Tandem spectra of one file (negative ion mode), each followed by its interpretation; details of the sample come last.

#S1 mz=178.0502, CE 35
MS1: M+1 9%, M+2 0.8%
56.0140 33
77.0393 38
132.0450 35
134.0607 999 C8H8NO-
135.0639 82
159.1576 13
178.0503 521 C9H8NO3- precursor
What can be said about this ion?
The ion is C9H8NO3-. It comes off at 10.1 min.

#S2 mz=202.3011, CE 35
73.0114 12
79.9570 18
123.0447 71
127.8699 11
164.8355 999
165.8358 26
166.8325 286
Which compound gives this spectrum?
No annotation. It comes off at 10.2 min.

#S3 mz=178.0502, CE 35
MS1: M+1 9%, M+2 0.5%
56.0141 30
59.0340 13
77.0394 33
129.0652 15
132.0451 25
134.0607 999 C8H8NO-
135.0639 68
178.0503 560 C9H8NO3- precursor
Best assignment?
The ion is C9H8NO3-. It comes off at 10.2 min.

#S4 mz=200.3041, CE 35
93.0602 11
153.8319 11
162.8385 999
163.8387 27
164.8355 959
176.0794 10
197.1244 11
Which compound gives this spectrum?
Unassigned. It comes off at 10.2 min.

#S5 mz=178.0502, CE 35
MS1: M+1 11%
56.0141 32
61.0534 14
72.9639 13
75.9478 17
77.0393 41 C6H5-
93.9891 12
122.0935 16
132.0451 39
132.1612 14
134.0607 999 C8H8NO-
135.0638 79
137.0953 13
165.9372 13
178.0503 578 C9H8NO3- precursor
What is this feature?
The ion is C9H8NO3-. It comes off at 10.2 min.

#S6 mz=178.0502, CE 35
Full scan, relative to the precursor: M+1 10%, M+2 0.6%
56.0140 44 C2H2NO-
58.0816 13
59.0133 12
69.0435 11
77.0395 29
111.9589 12
132.0451 26
134.0607 999 C8H8NO-
135.0640 76
178.0504 511 C9H8NO3- precursor
What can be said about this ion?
The ion is C9H8NO3-. It comes off at 10.2 min.

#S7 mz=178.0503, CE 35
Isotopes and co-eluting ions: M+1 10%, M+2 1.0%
46.9062 11
56.0140 30
77.0395 29
86.8996 12
99.9185 12
131.9073 11
132.0452 23
132.9154 13
134.0607 999 C8H8NO-
135.0640 65
178.0503 464 C9H8NO3- precursor
Identity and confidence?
The ion is C9H8NO3-. It comes off at 10.2 min.

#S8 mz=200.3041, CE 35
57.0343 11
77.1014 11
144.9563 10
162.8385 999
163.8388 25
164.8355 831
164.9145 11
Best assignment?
Unassigned. It comes off at 10.2 min.

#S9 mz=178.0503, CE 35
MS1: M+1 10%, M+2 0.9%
56.0141 38
77.0393 36
78.8943 13
132.0448 16
134.0607 999 C8H8NO-
135.0638 86
160.0392 14
167.8954 12
178.0502 567 C9H8NO3- precursor
Annotation?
The ion is C9H8NO3-. It comes off at 10.2 min.

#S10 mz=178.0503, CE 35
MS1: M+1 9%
56.0140 46 C2H2NO-
77.0394 35
92.0737 13
127.1536 12
132.0451 22
134.0607 999 C8H8NO-
135.0642 73
143.9221 13
178.0503 526 C9H8NO3- precursor
What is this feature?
The ion is C9H8NO3-. It comes off at 10.2 min.

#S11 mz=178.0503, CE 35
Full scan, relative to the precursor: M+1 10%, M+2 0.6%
56.0141 36
77.0394 46 C6H5-
99.1165 12
123.1615 14
132.0450 25
134.0607 999 C8H8NO-
135.0639 82
155.9148 13
155.9347 13
178.0503 551 C9H8NO3- precursor
Best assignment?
The ion is C9H8NO3-. It comes off at 10.3 min.

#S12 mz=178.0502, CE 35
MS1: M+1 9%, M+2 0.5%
49.0631 12
56.0140 27
74.0273 12
77.0395 27
132.0450 23
134.0607 999 C8H8NO-
135.0642 60
163.8380 11
178.0503 502 C9H8NO3- precursor
Annotation?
The ion is C9H8NO3-. It comes off at 10.3 min.

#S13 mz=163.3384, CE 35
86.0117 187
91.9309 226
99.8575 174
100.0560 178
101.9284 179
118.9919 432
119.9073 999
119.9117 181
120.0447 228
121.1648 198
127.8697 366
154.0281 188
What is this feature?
Not annotated. It comes off at 10.3 min.

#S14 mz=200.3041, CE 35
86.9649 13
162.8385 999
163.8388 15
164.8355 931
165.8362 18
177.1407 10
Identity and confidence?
No annotation. It comes off at 10.3 min.

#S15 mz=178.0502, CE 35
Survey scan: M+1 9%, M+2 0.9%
56.0140 20
66.0185 12
67.0382 11
77.0395 37
99.0386 13
131.9074 23
132.0449 22
134.0607 999 C8H8NO-
135.0640 84
178.0503 529 C9H8NO3- precursor
What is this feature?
The ion is C9H8NO3-. It comes off at 10.3 min.

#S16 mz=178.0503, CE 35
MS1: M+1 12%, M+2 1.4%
56.0140 31
77.0393 20
126.1026 10
131.9071 24
132.0450 32
134.0608 999 C8H8NO-
135.0583 13
135.0641 58
164.0890 11
178.0503 542 C9H8NO3- precursor
Annotation?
The ion is C9H8NO3-. It comes off at 10.3 min.

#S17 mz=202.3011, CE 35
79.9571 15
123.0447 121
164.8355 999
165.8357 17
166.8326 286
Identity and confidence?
Not annotated. It comes off at 10.3 min.

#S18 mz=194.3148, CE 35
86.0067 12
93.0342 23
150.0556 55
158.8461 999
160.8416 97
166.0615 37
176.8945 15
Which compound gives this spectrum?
No annotation. It comes off at 10.3 min.

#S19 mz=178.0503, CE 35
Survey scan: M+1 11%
56.0139 34
77.0395 19
132.0451 17
134.0607 999 C8H8NO-
135.0639 70
159.1575 14
178.0503 553 C9H8NO3- precursor
Identity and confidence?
The ion is C9H8NO3-. It comes off at 10.3 min.

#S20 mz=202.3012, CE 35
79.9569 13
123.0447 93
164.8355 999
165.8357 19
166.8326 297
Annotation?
Unknown. It comes off at 10.3 min.

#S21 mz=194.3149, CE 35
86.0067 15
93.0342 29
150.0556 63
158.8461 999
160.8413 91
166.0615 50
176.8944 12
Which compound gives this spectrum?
No annotation. It comes off at 10.3 min.

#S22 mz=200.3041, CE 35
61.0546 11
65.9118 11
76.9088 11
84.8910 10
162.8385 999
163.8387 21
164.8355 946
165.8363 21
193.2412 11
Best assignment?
No confident match or formula. It comes off at 10.3 min.

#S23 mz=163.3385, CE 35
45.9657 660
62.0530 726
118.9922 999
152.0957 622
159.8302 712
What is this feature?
Not annotated. It comes off at 10.3 min.

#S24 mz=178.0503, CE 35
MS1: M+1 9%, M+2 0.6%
56.0141 34
64.0854 12
77.0394 26
87.9174 13
132.0451 36
134.0607 999 C8H8NO-
135.0640 77
158.9800 12
176.1495 11
178.0503 559 C9H8NO3- precursor
Best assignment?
The ion is C9H8NO3-. It comes off at 10.3 min.

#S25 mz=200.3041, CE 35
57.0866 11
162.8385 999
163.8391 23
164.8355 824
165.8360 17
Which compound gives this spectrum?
No confident match or formula. It comes off at 10.4 min.

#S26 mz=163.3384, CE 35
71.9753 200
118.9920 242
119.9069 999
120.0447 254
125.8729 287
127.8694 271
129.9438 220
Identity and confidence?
Not annotated. It comes off at 10.4 min.

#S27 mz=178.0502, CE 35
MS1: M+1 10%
56.0141 31
77.0394 33
87.9174 12
118.9202 11
121.8758 11
131.9520 12
132.0448 32
132.9150 12
134.0608 999 C8H8NO-
135.0638 62
135.0809 12
159.1714 13
160.0392 13
178.0504 497 C9H8NO3- precursor
Annotation?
The ion is C9H8NO3-. It comes off at 10.4 min.

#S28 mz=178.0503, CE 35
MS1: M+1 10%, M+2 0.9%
56.0140 36
77.0393 28
86.0078 11
96.8691 12
130.8635 11
131.9069 16
132.0449 23
134.0607 999 C8H8NO-
135.0640 78
178.0503 480 C9H8NO3- precursor
Best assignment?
The ion is C9H8NO3-. It comes off at 10.4 min.

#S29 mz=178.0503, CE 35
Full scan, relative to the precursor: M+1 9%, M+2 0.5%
42.0558 11
56.0141 28
77.0394 23
132.0454 18
134.0607 999 C8H8NO-
135.0639 85
178.0503 540 C9H8NO3- precursor
Best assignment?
The ion is C9H8NO3-. It comes off at 10.4 min.

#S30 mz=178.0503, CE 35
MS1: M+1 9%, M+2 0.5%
56.0140 22
77.0394 29
91.9710 17
107.1169 13
132.0450 29
134.0607 999 C8H8NO-
135.0642 72
168.9814 15
178.0502 527 C9H8NO3- precursor
What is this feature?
The ion is C9H8NO3-. It comes off at 10.4 min.

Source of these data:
Mass spectrometer: Thermo Orbitrap Exploris 480
Study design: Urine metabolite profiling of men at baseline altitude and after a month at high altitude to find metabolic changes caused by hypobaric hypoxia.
This injection: run type: pooled QC; sample source: Solvent Mixture; chromatography: Reversed phase; ACQUITY UPLC HSS C18 (100 x 2.1mm,1.8um); material: Urine
Data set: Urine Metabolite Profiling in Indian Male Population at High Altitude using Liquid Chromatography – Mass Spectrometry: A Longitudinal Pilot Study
